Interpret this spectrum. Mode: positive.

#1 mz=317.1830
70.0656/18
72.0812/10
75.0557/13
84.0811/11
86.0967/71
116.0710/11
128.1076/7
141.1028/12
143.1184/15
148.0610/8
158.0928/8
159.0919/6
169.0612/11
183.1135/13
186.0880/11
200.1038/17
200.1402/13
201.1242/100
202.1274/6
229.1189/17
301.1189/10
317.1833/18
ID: Likely formula C13H24N4O5 ([M+H]+, ion C13H25N4O5+). Confidence 0.96. Retention time: 0.7 min.

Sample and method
Species: Homo sapiens
Mass spectrometer: Q Exactive
Study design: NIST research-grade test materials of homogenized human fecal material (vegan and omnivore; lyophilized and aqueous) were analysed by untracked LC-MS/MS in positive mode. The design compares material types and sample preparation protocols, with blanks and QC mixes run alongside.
Extract: methanol-water (1:1)
Treatment: omnivore diet
Material form: lyophilized
Method: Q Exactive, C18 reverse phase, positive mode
Material: feces
Project: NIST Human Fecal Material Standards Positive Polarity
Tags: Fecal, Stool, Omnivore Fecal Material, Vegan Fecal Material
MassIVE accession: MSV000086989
